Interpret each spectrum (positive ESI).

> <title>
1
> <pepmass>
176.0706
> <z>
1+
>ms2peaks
69.0704 | 6
72.0811 | 4
84.0450 | 4 C4H6NO+ (C6H4O lost)
84.0812 | 4
86.0967 | 6
98.9756 | 3
118.0655 | 84 C8H8N+ (C2H2O2 lost)
120.0809 | 42 C8H10N+ (C2O2 lost)
130.0654 | 28 C9H8N+ (CH2O2 lost)
134.0602 | 4 C8H8NO+ (C2H2O lost)
146.1165 | 4
147.9010 | 3
148.0758 | 83 C9H10NO+ (CO lost)
149.1072 | 8
158.0603 | 3 C10H8NO+ (H2O lost)
176.0703 | 100 C10H10NO2+ precursor
//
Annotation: Ion C10H10NO2+, likely [M+H]+ of C10H9NO2; structure open. Confidence 0.94. Retention time: 5.1 min.

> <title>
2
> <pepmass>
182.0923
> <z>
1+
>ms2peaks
54.0346 | 4 C3H4N+
69.0704 | 3
72.0452 | 4 C3H6NO+
82.0293 | 49 C4H4NO+
84.0815 | 5 C5H10N+ (C3H2N2O2 lost)
86.0969 | 11 C5H12N+ (C3N2O2 lost)
97.0765 | 5 C5H9N2+ (C3H3NO2 lost)
100.0399 | 14 C4H6NO2+ (C4H6N2 lost)
119.0497 | 2
122.0597 | 3
123.0451 | 3
123.0555 | 9 C6H7N2O+ (C2H5NO lost)
131.9812 | 2
136.0759 | 17
136.0868 | 100 C7H10N3+ (CH2O2 lost)
139.0867 | 3
151.1252 | 2
152.1128 | 6
164.0820 | 95 C8H10N3O+ (H2O lost)
165.0556 | 6
182.0929 | 25 C8H12N3O2+ precursor
//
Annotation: Best ion formula, uncertain: C8H12N3O2+. Confidence 0.65. Retention time: 5.1 min.

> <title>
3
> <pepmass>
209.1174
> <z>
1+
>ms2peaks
55.0550 | 35 C4H7+
67.0549 | 8 C5H7+
68.9978 | 10 C3HO2+
69.0706 | 13 C5H9+
79.0549 | 10 C6H7+
81.0705 | 19 C6H9+
83.0498 | 15 C5H7O+
83.0861 | 22 C6H11+
93.0703 | 18 C7H9+
95.0861 | 6 C7H11+
97.0652 | 12 C6H9O+
97.1017 | 14 C7H13+
107.0860 | 10 C8H11+
111.0080 | 100 C5H3O3+ (C7H14 lost)
111.0443 | 8 C6H7O2+ (C6H10O lost)
121.1013 | 30 C9H13+ (C3H4O3 lost)
125.0963 | 11 C8H13O+ (C4H4O2 lost)
127.0391 | 24 C6H7O3+ (C6H10 lost)
135.0807 | 5 C9H11O+ (C3H6O2 lost)
139.0390 | 36 C7H7O3+ (C5H10 lost)
139.1118 | 17 C9H15O+ (C3H2O2 lost)
149.0962 | 9 C10H13O+ (C2H4O2 lost)
153.1387 | 10
163.0865 | 5
167.1067 | 32 C10H15O2+ (C2H2O lost)
181.1335 | 6
185.1172 | 18
209.1170 | 30 C12H17O3+ precursor
//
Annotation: Ion formula C12H17O3+; adduct and structure open. Confidence 1.00. Retention time: 6.8 min.

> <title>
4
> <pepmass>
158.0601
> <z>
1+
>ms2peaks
56.0502 | 4
86.0970 | 7
102.0553 | 3
106.9923 | 3
112.1124 | 11
130.0653 | 100 C9H8N+ (CO lost)
158.0602 | 24 C10H8NO+ precursor
//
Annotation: Ion formula C10H8NO+; adduct and structure open. Confidence 0.98. Retention time: 7.0 min.
Candidates for C10H9NO2 [M+H-H2O]+, with the chance of each: Indole-3-acetic acid, O=C(O)Cc1c[nH]c2ccccc12: 30%; none of these: 70%

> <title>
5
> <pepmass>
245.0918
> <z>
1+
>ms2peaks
61.9306 | 2
70.0658 | 100 C4H8N+
73.0417 | 2
84.0816 | 4
84.9731 | 2
86.0972 | 14
98.0604 | 12 C5H8NO+
112.0760 | 10
120.0810 | 87 C8H10N+
154.0740 | 13 C7H10N2O2+•
172.1129 | 4
185.0717 | 5 C11H9N2O+ (C2H4O2 lost)
186.0914 | 4
200.0712 | 18 C12H10NO2+ (CH3NO lost)
213.0659 | 32 C12H9N2O2+ (CH4O lost)
217.1336 | 11
220.0882 | 2
227.0818 | 9 C13H11N2O2+ (H2O lost)
227.1179 | 3
//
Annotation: Best ion formula, uncertain: C13H13N2O3+. Confidence 0.73. Retention time: 7.7 min.

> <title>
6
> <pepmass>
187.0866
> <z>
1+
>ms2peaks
129.0448 | 100 C8H5N2+ (C3H6O lost)
132.0447 | 2
145.0998 | 2
161.0709 | 37 C9H9N2O+ (C2H2 lost)
171.0640 | 3
175.0503 | 10
//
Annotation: Ion C11H11N2O+, likely [M+H]+ of C11H10N2O; structure open. Confidence 0.92. Retention time: 8.1 min.

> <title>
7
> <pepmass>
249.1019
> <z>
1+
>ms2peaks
120.0443 | 6 C7H6NO+
130.0653 | 5 C9H8N+
132.0445 | 6 C8H6NO+
194.0962 | 2
205.0798 | 3
221.1074 | 100 C15H13N2+ (CO lost)
231.0922 | 16 C16H11N2+ (H2O lost)
249.1024 | 60 C16H13N2O+ precursor
//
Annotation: Best formula C16H12N2O as [M+H]+; not identified further. Retention time: 8.8 min.

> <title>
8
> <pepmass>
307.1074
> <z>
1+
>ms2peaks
86.0970 | 3
89.1080 | 2
176.0706 | 100 C10H10NO2+
204.0657 | 31 C11H10NO3+
219.1745 | 17
221.2014 | 3
261.1031 | 5 C17H13N2O+ (CH2O2 lost)
279.1125 | 17 C17H15N2O2+ (CO lost)
289.0959 | 4
307.1077 | 29 C18H15N2O3+ precursor
//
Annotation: Best formula C18H14N2O3 as [M+H]+; not identified further. Retention time: 8.9 min.

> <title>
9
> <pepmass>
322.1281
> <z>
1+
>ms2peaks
69.0341 | 4
81.0341 | 3
85.0289 | 7 C4H5O2+
109.0286 | 5 C6H5O2+
118.0654 | 100 C8H8N+
127.0389 | 6 C6H7O3+
130.0649 | 4 C9H8N+
158.0601 | 2
160.0756 | 12 C10H10NO+
184.0755 | 2
187.0599 | 3
219.1353 | 7
226.0862 | 5 C14H12NO2+ (C2H8O4 lost)
299.0623 | 5
//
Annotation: Ion C16H20NO6+, likely [M+H]+ of C16H19NO6; structure open. Class: Nucleoside and nucleotide analogues. Confidence 0.99. Retention time: 8.9 min.
Candidates for C16H19NO6 [M+H]+, with the chance of each: CC(=O)OCC1OC(n2ccc3ccccc32)C(O)C(O)C1O (in silico): 15%; none of these: 85%

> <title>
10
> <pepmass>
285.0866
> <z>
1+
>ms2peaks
58.9969 | 2
62.0606 | 2
86.0969 | 3
89.9542 | 2
91.1036 | 2
118.9059 | 2
169.0760 | 6 C11H9N2+
195.0557 | 12 C12H7N2O+ (C3H6O3 lost)
211.0871 | 5 C13H11N2O+ (C2H2O3 lost)
213.0656 | 29 C12H9N2O2+ (C3H4O2 lost)
221.0706 | 2
237.1958 | 8
239.0812 | 4
255.0750 | 4
257.0920 | 65 C14H13N2O3+ (CO lost)
267.0748 | 4
267.2067 | 22
285.0868 | 100 C15H13N2O4+ precursor
//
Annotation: Ion C15H13N2O4+, likely [M+H]+ of C15H12N2O4; structure open. Class: Harmala alkaloids. Confidence 0.95. Retention time: 9.5 min.
Candidates for C15H12N2O4 [M+H]+, with the chance of each: O=C(O)c1cc2c([nH]c3ccccc32)c(C(=O)CCO)n1 (in silico): 12%; CC(O)C(=O)c1nc(C(=O)O)cc2c1[nH]c1ccccc12 (in silico): 3%; O=C(CC(O)C(=O)O)c1nccc2c1[nH]c1ccccc12 (in silico): 3%; none of these: 82%

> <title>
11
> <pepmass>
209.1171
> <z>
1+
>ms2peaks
55.0550 | 44 C4H7+
69.0706 | 18 C5H9+
79.0547 | 12 C6H7+
81.0704 | 16 C6H9+
83.0497 | 29 C5H7O+
83.0861 | 31 C6H11+
93.0702 | 24 C7H9+
95.0860 | 17 C7H11+
97.0653 | 13 C6H9O+
97.1016 | 11 C7H13+
107.0857 | 26 C8H11+
111.0079 | 100 C5H3O3+ (C7H14 lost)
121.1015 | 36 C9H13+ (C3H4O3 lost)
125.0962 | 11 C8H13O+ (C4H4O2 lost)
127.0390 | 23 C6H7O3+ (C6H10 lost)
133.1015 | 10 C10H13+ (C2H4O3 lost)
135.1167 | 11 C10H15+ (C2H2O3 lost)
139.0391 | 28 C7H7O3+ (C5H10 lost)
139.1122 | 16 C9H15O+ (C3H2O2 lost)
149.0962 | 15 C10H13O+ (C2H4O2 lost)
153.1023 | 18
163.1120 | 11 C11H15O+ (CH2O2 lost)
167.1064 | 38 C10H15O2+ (C2H2O lost)
179.1544 | 23
185.1175 | 17
191.1069 | 11 C12H15O2+ (H2O lost)
191.1548 | 31
209.1166 | 49 C12H17O3+ precursor
//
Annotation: Ion formula C12H17O3+; adduct and structure open. Confidence 1.00. Retention time: 10.0 min.

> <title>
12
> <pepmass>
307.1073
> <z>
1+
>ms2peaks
53.0617 | 2
66.0003 | 2
86.0974 | 4
120.0446 | 43 C7H6NO+
127.8552 | 4
132.0014 | 3
148.0392 | 18 C8H6NO2+
160.0757 | 100 C10H10NO+
188.0705 | 40 C11H10NO2+
307.1077 | 4 C18H15N2O3+ precursor
//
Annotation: Ion formula C18H15N2O3+; adduct and structure open. Confidence 0.98. Retention time: 11.0 min.

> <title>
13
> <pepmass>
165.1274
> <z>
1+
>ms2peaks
50.0400 | 3
55.0186 | 4 C3H3O+
55.0550 | 21 C4H7+
67.0549 | 35 C5H7+ (C6H10O lost)
69.0342 | 21 C4H5O+ (C7H12 lost)
69.0705 | 27 C5H9+ (C6H8O lost)
79.0549 | 8 C6H7+ (C5H10O lost)
81.0704 | 100 C6H9+ (C5H8O lost)
83.0496 | 10 C5H7O+ (C6H10 lost)
83.0863 | 7 C6H11+ (C5H6O lost)
91.0548 | 6 C7H7+ (C4H10O lost)
93.0706 | 14 C7H9+ (C4H8O lost)
95.0496 | 21 C6H7O+ (C5H10 lost)
95.0860 | 77 C7H11+ (C4H6O lost)
105.0703 | 11 C8H9+ (C3H8O lost)
107.0858 | 12 C8H11+ (C3H6O lost)
109.0651 | 32 C7H9O+ (C4H8 lost)
109.1014 | 25 C8H13+ (C3H4O lost)
117.9596 | 4
123.0811 | 6 C8H11O+ (C3H6 lost)
123.1171 | 8 C9H15+ (C2H2O lost)
137.0959 | 6 C9H13O+ (C2H4 lost)
147.1172 | 10 C11H15+ (H2O lost)
165.1273 | 46 C11H17O+ precursor
//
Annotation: Ion formula C11H17O+; adduct and structure open. Confidence 1.00. Retention time: 12.4 min.

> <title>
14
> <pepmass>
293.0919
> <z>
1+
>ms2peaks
131.0690 | 3
205.0762 | 6 C14H9N2+ (C3H4O3 lost)
233.0716 | 17 C15H9N2O+ (C2H4O2 lost)
251.0814 | 100 C15H11N2O2+ (C2H2O lost)
261.0663 | 3
275.0808 | 4
279.0764 | 63 C16H11N2O3+ (CH2 lost)
279.1048 | 4
293.0930 | 13 C17H13N2O3+ precursor
//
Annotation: Ion C17H13N2O3+, likely [M+H]+ of C17H12N2O3; structure open. Confidence 0.99. Retention time: 12.9 min.
Candidates for C17H12N2O3 [M+H]+, with the chance of each: methyl 1-(furan-3-yl)-9H-pyrido[3,4-b]indole-3-carboxylate, COC(=O)c1cc2c([nH]c3ccccc32)c(-c2ccoc2)n1: 38%; methyl 1-(furan-2-yl)-9H-pyrido[3,4-b]indole-3-carboxylate, COC(=O)c1cc2c([nH]c3ccccc32)c(-c2ccco2)n1: 21%; none of these: 41%

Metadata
Sample origin: Caenorhabditis elegans
Instrument: Q Exactive HF
Preparation in this study: Methanol extraction of lyophilized worm pellets or spent medium; Vanquish UHPLC, Hypersil GOLD C18, water-acetonitrile with 0.1% formic acid; Q Exactive HF, positive mode, MS2 acquisition.
Sample metadata: genotype: wild type (N2); material: spent medium (exo-metabolome); method: MS2 acquisition: inc2
Project: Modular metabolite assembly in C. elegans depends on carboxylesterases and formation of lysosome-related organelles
